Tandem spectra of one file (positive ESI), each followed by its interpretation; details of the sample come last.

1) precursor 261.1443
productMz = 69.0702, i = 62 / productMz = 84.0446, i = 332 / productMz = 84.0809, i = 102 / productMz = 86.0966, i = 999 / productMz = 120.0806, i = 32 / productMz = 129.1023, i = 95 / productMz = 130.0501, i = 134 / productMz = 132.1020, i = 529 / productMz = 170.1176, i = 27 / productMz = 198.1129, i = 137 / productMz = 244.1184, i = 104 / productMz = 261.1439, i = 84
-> [M+H]+, C11H20N2O5, CC(C)CC(NC(=O)CCC(N)C(=O)O)C(=O)O, gamma-Glutamylleucine [level 2] A positional isomer or stereoisomer could give the same spectrum. (Organic acids and derivatives > Carboxylic acids and derivatives). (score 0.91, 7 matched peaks). It comes off at 0.9 min.
Annotated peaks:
- 261.1439 C11H21N2O5+ (precursor)
- 244.1184 C11H18NO5+ loss of NH3
- 198.1129 C10H16NO3+ loss of CH5NO2
- 170.1176 C9H16NO2+ loss of C2H5NO3
- 132.1020 C6H14NO2+
- 130.0501 C5H8NO3+
- 86.0966 C5H12N+
- 84.0446 C4H6NO+

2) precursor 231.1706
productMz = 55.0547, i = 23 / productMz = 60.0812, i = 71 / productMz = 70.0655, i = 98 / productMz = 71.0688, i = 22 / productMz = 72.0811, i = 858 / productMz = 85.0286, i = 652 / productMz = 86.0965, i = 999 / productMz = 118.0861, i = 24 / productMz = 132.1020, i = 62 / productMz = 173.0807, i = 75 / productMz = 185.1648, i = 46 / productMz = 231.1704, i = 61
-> Tentative: ValylIsoleucine (C11H22N2O3, [M+H]+), N(C(=O)C(N)C(C)C)C(C(=O)O)C(C)CC, or a close isomer. Could also be Leucylvaline (CC(C)CC(N)C(=O)NC(C(=O)O)C(C)C). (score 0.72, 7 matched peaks). It comes off at 0.8 min.
Annotated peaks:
- 231.1704 C11H23N2O3+ (precursor)
- 185.1648 C10H21N2O+ loss of CH2O2
- 132.1020 C6H14NO2+ loss of C5H9NO
- 86.0965 C5H12N+
- 72.0811 C4H10N+
- 70.0655 C4H8N+
- 55.0547 C4H7+

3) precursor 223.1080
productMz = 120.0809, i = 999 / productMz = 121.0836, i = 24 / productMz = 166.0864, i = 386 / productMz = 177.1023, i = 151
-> [M+H]+ of C11H14N2O3: Glycyl-phenylalanine, NCC(=O)NC(Cc1ccccc1)C(=O)O, or an isomer much like it. Likely class: Carboxylic acids and derivatives. It comes off at 0.8 min.
Structure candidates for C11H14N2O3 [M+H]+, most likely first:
- Glycyl-phenylalanine, NCC(=O)NC(Cc1ccccc1)C(=O)O, p=0.93
- not listed, p=0.07
Annotated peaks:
- 177.1023 C10H13N2O+ loss of CH2O2
- 166.0864 C9H12NO2+ loss of C2H3NO
- 120.0809 C8H10N+

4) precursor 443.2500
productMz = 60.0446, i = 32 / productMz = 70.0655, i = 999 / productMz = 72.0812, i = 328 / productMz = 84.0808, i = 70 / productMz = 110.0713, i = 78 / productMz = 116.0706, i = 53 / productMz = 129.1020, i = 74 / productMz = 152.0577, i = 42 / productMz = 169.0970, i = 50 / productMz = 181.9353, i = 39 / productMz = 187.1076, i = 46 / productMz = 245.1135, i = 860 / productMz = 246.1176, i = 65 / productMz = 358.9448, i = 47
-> Ion C20H35N4O7+, likely [M+H]+ of C20H34N4O7; structure open. Likely class: Polypeptides. It comes off at 0.7 min.
Structure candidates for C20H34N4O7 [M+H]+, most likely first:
- CC(C)C(N)C(=O)NC(C(=O)N1CCCC1C(=O)NC(CCC(=O)O)C(=O)O)C(C)C (in silico), p=0.14
- not listed, p=0.86
Annotated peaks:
- 245.1135 C10H17N2O5+
- 187.1076 C8H15N2O3+
- 169.0970 C8H13N2O2+
- 129.1020 C6H13N2O+
- 116.0706 C5H10NO2+
- 110.0713 C5H8N3+
- 84.0808 C5H10N+
- 72.0812 C4H10N+
- 70.0655 C4H8N+

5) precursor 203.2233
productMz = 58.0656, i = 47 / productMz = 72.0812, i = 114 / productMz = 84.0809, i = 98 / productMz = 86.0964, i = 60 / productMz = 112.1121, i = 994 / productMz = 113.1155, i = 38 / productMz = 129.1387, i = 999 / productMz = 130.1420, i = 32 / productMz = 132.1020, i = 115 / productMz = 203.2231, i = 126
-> [M+H]+, C10H26N4, C(CCCNCCCN)NCCCN, Spermine [level 2] Regioisomers cannot be ruled out by MS2. (Organic nitrogen compounds / Organonitrogen compounds). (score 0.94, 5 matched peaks). It comes off at 0.8 min.
Annotated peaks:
- 203.2231 C10H27N4+ (precursor)
- 129.1387 C7H17N2+ from *CCCCNCCCN
- 84.0809 C5H10N+
- 72.0812 C4H10N+
- 58.0656 C3H8N+

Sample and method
Sample origin: Mus musculus
Acquired on: Q Exactive
Material: jejunum
Extract: methanol-water (1:1)
Method: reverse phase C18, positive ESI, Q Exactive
Project: ABX 3D Mouse Plates 1-16
Accession: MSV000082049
